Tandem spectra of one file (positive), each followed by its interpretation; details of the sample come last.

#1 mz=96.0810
strong (>30%): 96.0810 [C6H10N+ (precursor)]
medium (5-30%): 79.0546 [C6H7+] 80.0499 [C5H6N+] 81.0575
weak (<5%): 94.0652
Annotation?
Likely formula C6H9N ([M+H]+, ion C6H10N+). Observed at 750 s. Energy setting: 30.
Ranked candidates for C6H9N [M+H]+: 0.47 2,5-Dimethyl-1H-pyrrole, Cc1ccc(C)[nH]1; 0.06 2,4-dimethyl-1H-pyrrole, Cc1c[nH]c(C)c1; 0.05 2,3-dimethyl-1H-pyrrole, Cc1cc[nH]c1C; 0.03 3,4-dimethyl-1H-pyrrole, Cc1c[nH]cc1C; 0.39 something else

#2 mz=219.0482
strong (>30%): 95.0494 [C6H7O+] 141.0008 [C6H5O2S+] 219.0480 [C12H11O2S+ (precursor)]
medium (5-30%): 53.0390 [C4H5+] 105.0451
weak (<5%): 77.0388 89.0595 99.0293
What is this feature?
The ion is C12H11O2S+. Likely class: Benzene and substituted derivatives. Observed at 751 s. Energy setting: 30.

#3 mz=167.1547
strong (>30%): 167.1548 [C10H19N2+ (precursor)]
medium (5-30%): 84.9598 125.1080 [C7H13N2+]
weak (<5%): 102.9703 107.0856 [C8H11+] 111.9592 121.1016 [C9H13+] 122.0968 [C8H12N+] 139.1236 [C8H15N2+]
Identity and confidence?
The ion is C10H19N2+. Observed at 751 s. Energy setting: 30.

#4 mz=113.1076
strong (>30%): 70.0654 [C4H8N+] 96.0810 [C6H10N+] 113.1076 [C6H13N2+ (precursor)]
medium (5-30%): 56.0498 [C3H6N+] 58.0655 [C3H8N+]
weak (<5%): 53.0390 [C4H5+] 55.0546 71.0604 72.0809 [C4H10N+] 79.0543 81.0575 94.0655
Best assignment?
The ion is C6H13N2+. Observed at 751 s. Energy setting: 30.

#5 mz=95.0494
strong (>30%): 95.0494 [C6H7O+ (precursor)]
medium (5-30%): 53.0390 [C4H5+]
weak (<5%): 54.0523 67.0544 [C5H7+] 77.0382 [C6H5+] 85.0979
Identity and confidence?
The ion is C6H7O+. Observed at 752 s. Energy setting: 30.
Ranked candidates for C6H6O [M+H]+: 0.13 hex-5-en-3-yn-2-one, C=CC#CC(C)=O; 0.07 2-methylpent-2-en-4-ynal, C#CC=C(C)C=O; 0.05 2-(cyclopropen-1-yl)prop-2-enal, C=C(C=O)C1=CC1; 0.75 something else

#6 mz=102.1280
strong (>30%): 102.1281 [C6H16N+ (precursor)]
medium (5-30%): 58.0655 [C3H8N+] 60.0811 [C3H10N+] 74.0966 [C4H12N+]
weak (<5%): 72.0808 [C4H10N+] 74.0602
Best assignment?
The ion is C6H16N+. Likely class: Organonitrogen compounds. Observed at 752 s. Energy setting: 30.

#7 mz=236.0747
strong (>30%): 219.0482 [C12H11O2S+]
medium (5-30%): 108.8561 141.0008 [C6H5O2S+] 201.0072 219.0703
weak (<5%): 95.0493 [C6H7O+] 233.1217
Identity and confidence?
Diphenylsulfone, O=S(=O)(c1ccccc1)c1ccccc1; C12H10O2S, [M+NH4]+. No standard was run. Observed at 752 s. Energy setting: 30.
Ranked candidates for C12H10O2S [M+NH4]+: 0.94 Diphenylsulfone, O=S(=O)(c1ccccc1)c1ccccc1; 0.06 something else

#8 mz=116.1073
strong (>30%): 72.0810 [C4H10N+]
medium (5-30%): 74.0966 [C4H12N+] 98.0965 [C6H12N+] 116.1073 [C6H14NO+ (precursor)]
weak (<5%): 50.0446 73.0843 89.8998
What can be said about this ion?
The ion is C6H14NO+. Observed at 753 s. Energy setting: 30.

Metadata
Organism or sample type: Homo sapiens
Instrument: Thermo Q Exactive Plus Orbitrap
Study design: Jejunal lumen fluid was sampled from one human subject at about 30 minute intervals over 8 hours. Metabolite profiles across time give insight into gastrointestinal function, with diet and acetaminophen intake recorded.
Sample: time: time point 15; material: jejunum lumen supernatant; method: HILIC, positive mode; factor: Time point 15
Project: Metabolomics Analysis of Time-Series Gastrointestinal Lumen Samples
